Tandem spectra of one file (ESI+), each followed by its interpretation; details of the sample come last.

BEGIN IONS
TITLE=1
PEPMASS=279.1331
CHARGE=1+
70.0664 8
84.0814 6 C5H10N+ (loss of C9H9NO4)
91.0540 19 C7H7+ (loss of C7H12N2O4)
110.0684 6
116.0696 32 C5H10NO2+ (loss of C9H9NO2)
119.0483 29 C8H7O+ (loss of C6H12N2O3)
123.0919 8 C7H11N2+ (loss of C7H8O4)
129.1018 5 C6H13N2O+ (loss of C8H6O3)
130.0855 13 C6H12NO2+ (loss of C8H7NO2)
136.0755 100 C8H10NO+ (loss of C6H9NO3)
137.0775 9
143.1176 5 C7H15N2O+ (loss of C7H4O3)
149.1095 6
218.1256 24
END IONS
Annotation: The ion is C14H19N2O4+. RT 0.7 min.

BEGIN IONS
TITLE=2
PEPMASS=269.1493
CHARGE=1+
101.0598 7 C5H9O2+ (loss of C8H12N2O2)
109.0756 24 C6H9N2+ (loss of C7H12O4)
110.0796 3
123.0919 3
151.0857 10 C8H11N2O+ (loss of C5H10O3)
209.1278 100 C11H17N2O2+ (loss of C2H4O2)
210.1311 11
251.1382 35 C13H19N2O3+ (loss of H2O)
252.1405 5
269.1485 28 C13H21N2O4+ (precursor)
END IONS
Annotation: C13H21N2O4+; most likely C13H20N2O4 as [M+H]+. No structure assigned. RT 0.9 min.

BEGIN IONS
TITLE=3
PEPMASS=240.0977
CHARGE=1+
109.0764 8 C6H9N2+ (loss of C4H5NO4)
121.0793 6
122.0832 4
135.0529 21
137.0232 14 C7H5O3+ (loss of C3H9N3O)
148.0853 36
150.1026 62 C8H12N3+ (loss of C2H2O4)
151.0494 7 C7H7N2O2+ (loss of C3H7NO2)
163.0756 8
176.0816 100 C9H10N3O+ (loss of CH2O2 + H2O)
177.0837 13
194.0911 5 C9H12N3O2+ (loss of CH2O2)
211.0288 4
222.0853 26
END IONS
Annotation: C10H14N3O4+; most likely C10H13N3O4 as [M+H]+. No structure assigned. RT 0.9 min.

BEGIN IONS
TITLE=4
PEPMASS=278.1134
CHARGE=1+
159.0905 11
160.0840 6
172.0853 12
173.0927 10 C7H13N2O3+ (loss of C6H3NO)
174.1014 13 C10H12N3+ (loss of C3H4O4)
186.1030 9 C11H12N3+ (loss of C2H4O4)
188.1179 6 C11H14N3+ (loss of C2H2O4)
214.0993 7
216.1139 8 C12H14N3O+ (loss of CH2O3)
232.1092 7 C12H14N3O2+ (loss of CH2O2)
260.1027 100 C13H14N3O3+ (loss of H2O)
261.1040 6
276.0992 5
278.1125 25 C13H16N3O4+ (precursor)
END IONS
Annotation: C13H16N3O4+; most likely C13H15N3O4 as [M+H]+. No structure assigned. RT 1.1 min.

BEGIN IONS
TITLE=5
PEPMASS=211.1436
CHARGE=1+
121.0759 4
122.0828 3
123.0925 5 C7H11N2+ (loss of C4H8O2)
136.0985 37 C8H12N2+•
151.1224 100 C9H15N2+ (loss of C2H4O2)
152.1258 7
165.1363 3
193.1332 10 C11H17N2O+ (loss of H2O)
211.1449 4 C11H19N2O2+ (precursor)
END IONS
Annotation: C11H19N2O2+; most likely C11H18N2O2 as [M+H]+. No structure assigned. RT 1.2 min.

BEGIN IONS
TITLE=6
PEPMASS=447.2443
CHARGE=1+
72.0835 7
74.0602 5 C3H8NO+
86.0965 17 C5H12N+
87.1005 4
101.0721 5
128.1082 11
129.0976 4
155.1188 4 C8H15N2O+
173.1279 100 C8H17N2O2+
174.1303 14
185.1625 6
201.1223 21 C9H17N2O3+
213.1598 4
247.1284 16 C10H19N2O5+
END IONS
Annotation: C19H35N4O8+; most likely C19H34N4O8 as [M+H]+. No structure assigned. RT 1.3 min.

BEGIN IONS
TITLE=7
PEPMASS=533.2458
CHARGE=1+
84.0816 15 C5H10N+
126.0903 100
127.0940 13
143.1177 9 C7H15N2O+
185.0885 8
189.1228 88 C8H17N2O3+
213.0858 16 C9H13N2O4+
215.1386 13 C10H19N2O3+
239.1037 9 C11H15N2O4+
281.1128 12 C13H17N2O5+
288.1187 29 C11H18N3O6+
289.1215 10
299.1209 15
515.2334 14 C22H35N4O10+ (loss of H2O)
END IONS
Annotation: C22H37N4O11+; most likely C22H36N4O11 as [M+H]+. No structure assigned. RT 1.5 min.
Chance of each structure for C22H36N4O11 [M+H]+: CC(=O)NCCCCC(NC(=O)CC(O)(CC(=O)NC(CCCCNC(C)=O)C(=O)O)C(=O)O)C(=O)O (in silico): 0.18; none of these: 0.82

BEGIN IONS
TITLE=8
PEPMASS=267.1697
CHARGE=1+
84.0809 11 C5H10N+ (loss of C9H13NO3)
126.0901 5
149.1068 100 C9H13N2+ (loss of C5H10O3)
150.1146 31 C9H14N2+•
162.1272 6 C11H16N+ (loss of C3H7NO3)
203.1536 47 C13H19N2+ (loss of CH2O2 + H2O)
204.1554 4
205.1682 3
231.1485 13 C14H19N2O+ (loss of 2 H2O)
249.1591 79 C14H21N2O2+ (loss of H2O)
250.1607 8
267.1710 19 C14H23N2O3+ (precursor)
END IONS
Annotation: Level 4: C14H22N2O3 | [M+H]+. RT 1.7 min.

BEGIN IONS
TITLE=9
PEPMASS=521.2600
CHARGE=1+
70.0669 10
86.0975 5
136.0749 47 C8H10NO+
148.0596 6 C5H10NO4+
183.1486 100 C10H19N2O+
184.1522 13
211.1434 30 C11H19N2O2+
249.1601 8 C14H21N2O2+
277.1542 5 C15H21N2O3+
311.1227 36 C14H19N2O6+
312.1245 7
374.2079 4
521.2616 12 C25H37N4O8+ (precursor)
END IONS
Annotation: C25H37N4O8+; most likely C25H36N4O8 as [M+H]+. No structure assigned. RT 2.9 min.
Chance of each structure for C25H36N4O8 [M+H]+: CCC(C)C(NC(=O)C1CCCN1)C(=O)NC(Cc1ccc(O)cc1)C(=O)NC(CCC(=O)O)C(=O)O (in silico): 0.15; CC(C)CC(NC(=O)C1CCCN1)C(=O)NC(Cc1ccc(O)cc1)C(=O)NC(CCC(=O)O)C(=O)O (in silico): 0.09; none of these: 0.76

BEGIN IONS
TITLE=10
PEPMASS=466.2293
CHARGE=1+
72.0824 8
84.0453 4 C4H6NO+
88.0393 4
120.0805 58 C8H10N+
127.0863 20 C6H11N2O+
141.1020 38 C7H13N2O+
169.0962 27 C8H13N2O2+
170.0987 4
186.1226 100 C8H16N3O2+
187.1234 10
214.1185 19 C9H16N3O3+
229.1333 11 C14H17N2O+
235.1097 8
253.1170 16
END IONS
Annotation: C21H32N5O7+; most likely C21H31N5O7 as [M+H]+. No structure assigned. RT 2.9 min.
Chance of each structure for C21H31N5O7 [M+H]+: CC(C)C(NC(=O)C(N)CC(N)=O)C(=O)NC(Cc1ccccc1)C(=O)NC(CO)C(=O)O (in silico): 0.21; none of these: 0.79

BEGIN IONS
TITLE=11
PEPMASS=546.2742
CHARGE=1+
86.0965 35 C5H12N+
183.1121 7 C9H15N2O2+
201.1222 52
202.1245 6
203.0652 8
203.1370 7
229.1163 34 C8H15N5O3+•
231.0588 11
245.0721 5
272.1594 5 C12H22N3O4+
316.1481 5
344.1432 100
345.1487 13
429.2303 10
END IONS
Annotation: C23H40N5O10+; most likely C23H39N5O10 as [M+H]+. No structure assigned. Likely class: Polypeptides. RT 3.1 min.

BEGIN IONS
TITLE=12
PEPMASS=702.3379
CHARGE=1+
120.0788 19
213.0829 25
217.1289 47 C8H17N4O3+
245.1237 39
310.1349 21
312.1520 19
409.2046 15
457.1999 17
458.2137 27
480.2339 12
555.2693 100
556.2706 60
627.3060 13 C36H38F3N6O+ (loss of C2H5NO2)
702.3353 77 C38H43F3N7O3+ (precursor)
END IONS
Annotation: Level 4: C38H42F3N7O3 | [M+H]+. RT 3.6 min.

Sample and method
Source given for the study: food metagenome
Instrument: maXis
Method: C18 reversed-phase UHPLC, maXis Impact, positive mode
Extract: ethanol
Material: turkey
Data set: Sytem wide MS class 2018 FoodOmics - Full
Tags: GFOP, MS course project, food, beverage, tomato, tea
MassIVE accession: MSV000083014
